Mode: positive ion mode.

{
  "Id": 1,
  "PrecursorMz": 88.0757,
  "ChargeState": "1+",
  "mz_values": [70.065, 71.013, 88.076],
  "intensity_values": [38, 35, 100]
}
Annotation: Ion C4H10NO+, likely [M+H]+ of C4H9NO; structure open. Elutes at 10.7 min. Collision energy 53.
Fragment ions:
- 88.076 = C4H10NO+ (precursor)
- 70.065 = C4H8N+
Structure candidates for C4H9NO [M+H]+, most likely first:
- 0.08 2-(1-Aziridinyl)ethanol, OCCN1CC1
- 0.06 pyrrolidin-3-ol, OC1CCNC1
- 0.06 Morpholine, C1COCCN1
- 0.04 3-aminobutan-2-one, CC(=O)C(C)N
- 0.76 other

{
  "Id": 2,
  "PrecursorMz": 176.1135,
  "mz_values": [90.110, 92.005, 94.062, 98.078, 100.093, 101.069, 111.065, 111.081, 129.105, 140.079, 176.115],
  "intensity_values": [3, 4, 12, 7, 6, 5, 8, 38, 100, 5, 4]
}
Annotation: Unassigned. Elutes at 11.2 min. Collision energy 53.

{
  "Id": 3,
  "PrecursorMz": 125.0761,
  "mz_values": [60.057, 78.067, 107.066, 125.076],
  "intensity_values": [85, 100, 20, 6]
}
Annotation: Unassigned. Elutes at 11.5 min. Collision energy 53.

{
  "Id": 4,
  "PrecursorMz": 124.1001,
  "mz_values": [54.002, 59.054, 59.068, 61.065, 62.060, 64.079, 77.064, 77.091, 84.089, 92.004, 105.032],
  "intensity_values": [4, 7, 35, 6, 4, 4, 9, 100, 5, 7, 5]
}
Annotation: Not annotated. Elutes at 11.5 min. Collision energy 53.

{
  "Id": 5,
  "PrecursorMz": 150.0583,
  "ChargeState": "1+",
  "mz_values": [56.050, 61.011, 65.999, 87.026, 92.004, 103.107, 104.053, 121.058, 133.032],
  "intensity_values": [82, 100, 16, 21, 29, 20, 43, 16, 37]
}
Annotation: [M+H]+ of C5H11NO2S. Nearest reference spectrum Methionine, CSCCC(N)C(=O)O; the fit is partial, so an isomer is as likely. (Organic acids and derivatives > Carboxylic acids and derivatives). Elutes at 11.6 min. Collision energy 53.
Fragment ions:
- 133.032 = C5H9O2S+
- 104.053 = C4H10NS+
- 87.026 = C4H7S+
- 61.011 = C2H5S+
- 56.050 = C3H6N+

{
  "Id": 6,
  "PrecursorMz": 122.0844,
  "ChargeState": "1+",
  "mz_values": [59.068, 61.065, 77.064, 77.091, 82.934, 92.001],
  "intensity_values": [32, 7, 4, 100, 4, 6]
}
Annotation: No annotation. Elutes at 11.9 min. Collision energy 53.

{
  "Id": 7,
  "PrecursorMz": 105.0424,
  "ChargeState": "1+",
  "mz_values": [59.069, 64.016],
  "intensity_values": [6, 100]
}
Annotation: The ion is C4H6N2Na+. Another ion of the same compound would help confirm this. Elutes at 11.9 min. Collision energy 53.
Fragment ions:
- 64.016 = C2H3NNa+

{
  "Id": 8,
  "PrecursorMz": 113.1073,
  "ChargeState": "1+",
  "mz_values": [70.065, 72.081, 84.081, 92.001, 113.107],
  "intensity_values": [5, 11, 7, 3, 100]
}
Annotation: The ion is C6H13N2+. Elutes at 12.8 min. Collision energy 53.
Fragment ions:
- 113.107 = C6H13N2+ (precursor)
- 84.081 = C5H10N+
- 72.081 = C4H10N+
- 70.065 = C4H8N+

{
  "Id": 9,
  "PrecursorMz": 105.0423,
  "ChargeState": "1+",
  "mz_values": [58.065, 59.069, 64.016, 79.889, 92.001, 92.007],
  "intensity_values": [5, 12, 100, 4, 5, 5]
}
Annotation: The ion is C4H6N2Na+. Another ion of the same compound would help confirm this. Elutes at 13.1 min. Collision energy 53.
Fragment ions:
- 64.016 = C2H3NNa+

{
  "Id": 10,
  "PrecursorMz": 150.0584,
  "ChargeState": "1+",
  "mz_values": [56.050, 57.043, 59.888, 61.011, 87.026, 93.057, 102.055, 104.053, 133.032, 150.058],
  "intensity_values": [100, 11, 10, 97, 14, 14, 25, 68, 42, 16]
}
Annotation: Neutral formula C5H11NO2S ([M+H]+); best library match Methionine, SMILES CSCCC(N)C(=O)O. Elutes at 13.3 min. Collision energy 53.
Fragment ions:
- 150.058 = C5H12NO2S+ (precursor)
- 133.032 = C5H9O2S+
- 104.053 = C4H10NS+
- 102.055 = C4H8NO2+
- 87.026 = C4H7S+
- 61.011 = C2H5S+
- 56.050 = C3H6N+

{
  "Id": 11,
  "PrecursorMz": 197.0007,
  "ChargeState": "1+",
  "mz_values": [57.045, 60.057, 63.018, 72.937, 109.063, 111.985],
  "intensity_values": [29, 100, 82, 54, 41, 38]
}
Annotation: No annotation. Elutes at 13.8 min. Collision energy 53.

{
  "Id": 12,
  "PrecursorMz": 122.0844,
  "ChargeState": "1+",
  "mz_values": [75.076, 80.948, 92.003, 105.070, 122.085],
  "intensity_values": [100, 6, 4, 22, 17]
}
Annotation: Unknown. Elutes at 13.8 min. Collision energy 53.

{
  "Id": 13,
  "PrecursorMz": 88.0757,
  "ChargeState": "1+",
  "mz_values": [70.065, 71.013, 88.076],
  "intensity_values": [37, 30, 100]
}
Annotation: Ion C4H10NO+, likely [M+H]+ of C4H9NO; structure open. Elutes at 14.1 min. Collision energy 53.
Fragment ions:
- 88.076 = C4H10NO+ (precursor)
- 70.065 = C4H8N+
Structure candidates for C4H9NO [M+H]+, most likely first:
- 0.15 2-(1-Aziridinyl)ethanol, OCCN1CC1
- 0.06 pyrrolidin-3-ol, OC1CCNC1
- 0.06 Morpholine, C1COCCN1
- 0.04 3-aminobutan-2-one, CC(=O)C(C)N
- 0.69 other

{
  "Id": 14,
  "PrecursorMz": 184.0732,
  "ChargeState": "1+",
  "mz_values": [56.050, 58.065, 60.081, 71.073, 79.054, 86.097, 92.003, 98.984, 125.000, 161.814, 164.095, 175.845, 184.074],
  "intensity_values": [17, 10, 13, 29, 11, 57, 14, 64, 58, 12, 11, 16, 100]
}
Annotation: The ion is C5H15NO4P+. Elutes at 14.4 min. Collision energy 53.
Fragment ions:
- 184.074 = C5H15NO4P+ (precursor)
- 125.000 = C2H6O4P+
- 98.984 = H4O4P+
- 86.097 = C5H12N+
- 60.081 = C3H10N+
- 58.065 = C3H8N+
- 56.050 = C3H6N+

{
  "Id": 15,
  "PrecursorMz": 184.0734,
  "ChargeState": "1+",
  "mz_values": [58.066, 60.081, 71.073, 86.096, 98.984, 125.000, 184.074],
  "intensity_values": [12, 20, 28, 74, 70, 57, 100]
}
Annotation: Phosphocholine, C[N+](C)(C)CCOP(=O)([O-])O; C5H15NO4P, [M]+. No standard was run. Elutes at 14.8 min. Collision energy 53.
Fragment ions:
- 184.074 = C5H15NO4P+ (precursor)
- 125.000 = C2H6O4P+
- 98.984 = H4O4P+
- 86.096 = C5H12N+
- 60.081 = C3H10N+ protonated trimethylamine
- 58.066 = C3H8N+ dimethyliminium
Structure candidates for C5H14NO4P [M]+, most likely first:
- 0.95 Phosphocholine, C[N+](C)(C)CCOP(=O)([O-])O
- 0.05 other

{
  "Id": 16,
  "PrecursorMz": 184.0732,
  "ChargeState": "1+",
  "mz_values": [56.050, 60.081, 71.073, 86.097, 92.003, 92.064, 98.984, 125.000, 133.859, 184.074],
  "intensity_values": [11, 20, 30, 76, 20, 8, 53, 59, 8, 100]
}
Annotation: The ion is C5H15NO4P+. Elutes at 15.2 min. Collision energy 53.
Fragment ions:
- 184.074 = C5H15NO4P+ (precursor)
- 125.000 = C2H6O4P+
- 98.984 = H4O4P+
- 86.097 = C5H12N+
- 60.081 = C3H10N+
- 56.050 = C3H6N+

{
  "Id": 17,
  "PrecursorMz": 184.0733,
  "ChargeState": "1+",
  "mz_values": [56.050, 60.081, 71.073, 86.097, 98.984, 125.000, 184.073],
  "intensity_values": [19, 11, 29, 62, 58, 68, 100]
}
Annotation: Phosphocholine, C[N+](C)(C)CCOP(=O)([O-])O; C5H15NO4P, [M]+. No standard was run. Elutes at 15.6 min. Collision energy 53.
Fragment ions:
- 184.073 = C5H15NO4P+ (precursor)
- 125.000 = C2H6O4P+
- 98.984 = H4O4P+
- 86.097 = C5H12N+
- 60.081 = C3H10N+ protonated trimethylamine
- 56.050 = C3H6N+
Structure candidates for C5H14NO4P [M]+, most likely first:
- 0.95 Phosphocholine, C[N+](C)(C)CCOP(=O)([O-])O
- 0.05 other

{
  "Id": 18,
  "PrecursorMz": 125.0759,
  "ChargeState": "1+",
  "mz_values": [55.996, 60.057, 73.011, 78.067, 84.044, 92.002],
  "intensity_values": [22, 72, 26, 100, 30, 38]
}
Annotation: No confident match or formula. Elutes at 15.7 min. Collision energy 53.

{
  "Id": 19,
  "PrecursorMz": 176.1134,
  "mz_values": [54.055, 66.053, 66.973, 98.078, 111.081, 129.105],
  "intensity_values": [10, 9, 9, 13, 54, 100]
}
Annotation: Unknown. Elutes at 15.8 min. Collision energy 53.

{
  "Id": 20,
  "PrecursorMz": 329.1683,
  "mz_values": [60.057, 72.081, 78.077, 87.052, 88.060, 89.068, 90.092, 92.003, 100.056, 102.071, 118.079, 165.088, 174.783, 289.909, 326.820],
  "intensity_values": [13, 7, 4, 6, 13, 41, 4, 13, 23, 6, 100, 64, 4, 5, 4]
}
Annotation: Unassigned. Elutes at 16.2 min. Collision energy 53.

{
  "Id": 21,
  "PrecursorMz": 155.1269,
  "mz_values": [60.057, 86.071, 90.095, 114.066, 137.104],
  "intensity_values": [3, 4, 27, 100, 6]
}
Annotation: Unknown. Elutes at 18.7 min. Collision energy 53.

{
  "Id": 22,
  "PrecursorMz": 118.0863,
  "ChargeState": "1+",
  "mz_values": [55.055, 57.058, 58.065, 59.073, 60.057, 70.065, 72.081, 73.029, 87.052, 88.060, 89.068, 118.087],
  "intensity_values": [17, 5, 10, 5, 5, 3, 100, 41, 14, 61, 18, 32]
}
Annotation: The ion is C5H12NO2+. Class: Carboxylic acids and derivatives. Elutes at 18.8 min. Collision energy 53.
Fragment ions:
- 118.087 = C5H12NO2+ (precursor)
- 73.029 = C3H5O2+
- 72.081 = C4H10N+
- 58.065 = C3H8N+
- 55.055 = C4H7+

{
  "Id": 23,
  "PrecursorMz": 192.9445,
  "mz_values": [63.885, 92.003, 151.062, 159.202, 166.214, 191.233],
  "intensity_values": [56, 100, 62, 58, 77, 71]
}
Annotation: Unassigned. Elutes at 19.4 min. Collision energy 53.

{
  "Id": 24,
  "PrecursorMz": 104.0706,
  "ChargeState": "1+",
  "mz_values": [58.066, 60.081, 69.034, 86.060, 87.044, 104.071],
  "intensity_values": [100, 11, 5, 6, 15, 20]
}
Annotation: Ion C4H10NO2+, likely [M+H]+ of C4H9NO2; structure open. Elutes at 20.5 min. Collision energy 53.
Fragment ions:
- 104.071 = C4H10NO2+ (precursor)
- 87.044 = C4H7O2+
- 86.060 = C4H8NO+
- 69.034 = C4H5O+
- 60.081 = C3H10N+
- 58.066 = C3H8N+

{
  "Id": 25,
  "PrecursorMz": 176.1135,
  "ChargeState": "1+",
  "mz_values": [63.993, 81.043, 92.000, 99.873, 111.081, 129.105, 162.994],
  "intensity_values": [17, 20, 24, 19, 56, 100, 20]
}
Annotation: Unknown. Elutes at 21.4 min. Collision energy 53.

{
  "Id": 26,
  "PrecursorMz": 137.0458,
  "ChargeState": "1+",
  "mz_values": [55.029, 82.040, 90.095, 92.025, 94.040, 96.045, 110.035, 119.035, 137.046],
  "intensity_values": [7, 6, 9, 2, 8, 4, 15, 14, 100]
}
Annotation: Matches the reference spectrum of Hypoxanthine. Formula C5H4N4O, ion [M+H]+, structure O=c1[nH]cnc2[nH]cnc12. Compound class: Organoheterocyclic compounds > Imidazopyrimidines. Elutes at 22.0 min. Collision energy 53.
Fragment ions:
- 137.046 = C5H5N4O+ (precursor)
- 119.035 = C5H3N4+
- 110.035 = C4H4N3O+
- 94.040 = C4H4N3+
- 92.025 = C4H2N3+
- 82.040 = C3H4N3+
- 55.029 = C2H3N2+

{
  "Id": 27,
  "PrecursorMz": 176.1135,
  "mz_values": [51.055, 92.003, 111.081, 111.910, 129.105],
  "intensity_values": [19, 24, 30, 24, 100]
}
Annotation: Unknown. Elutes at 22.0 min. Collision energy 53.

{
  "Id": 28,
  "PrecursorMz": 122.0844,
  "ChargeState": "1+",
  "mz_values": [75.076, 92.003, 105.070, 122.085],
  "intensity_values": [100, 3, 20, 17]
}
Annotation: No annotation. Elutes at 24.4 min. Collision energy 53.

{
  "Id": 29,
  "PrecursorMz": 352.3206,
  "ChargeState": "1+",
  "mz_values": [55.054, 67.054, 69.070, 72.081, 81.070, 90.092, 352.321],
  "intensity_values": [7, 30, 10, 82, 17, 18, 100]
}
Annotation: Ion C22H42NO2+, likely [M+H]+ of C22H41NO2; structure open. Class: Fatty Acyls. Elutes at 24.4 min. Collision energy 53.
Fragment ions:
- 352.321 = C22H42NO2+ (precursor)
- 90.092 = C4H12NO+
- 81.070 = C6H9+
- 72.081 = C4H10N+
- 69.070 = C5H9+
- 67.054 = C5H7+
- 55.054 = C4H7+
Structure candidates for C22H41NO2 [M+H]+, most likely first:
- 0.30 2-(dimethylamino)ethyl (9Z,12Z)-octadeca-9,12-dienoate, CCCCCC=CCC=CCCCCCCCC(=O)OCCN(C)C
- 0.03 CCCCCC=CCC=CCCCCCCCC(=O)OC(C)N(C)C (in silico)
- 0.67 other

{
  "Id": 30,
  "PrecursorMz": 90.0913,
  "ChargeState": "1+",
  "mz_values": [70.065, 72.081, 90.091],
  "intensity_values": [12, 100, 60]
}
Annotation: The ion is C4H12NO+. Class: Organonitrogen compounds. Possibly formed in the source. Elutes at 24.4 min. Collision energy 53.
Fragment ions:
- 90.091 = C4H12NO+ (precursor)
- 72.081 = C4H10N+

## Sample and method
Instrument: Thermo Q Exactive Orbitrap
Sample metadata: run type: blank
Title: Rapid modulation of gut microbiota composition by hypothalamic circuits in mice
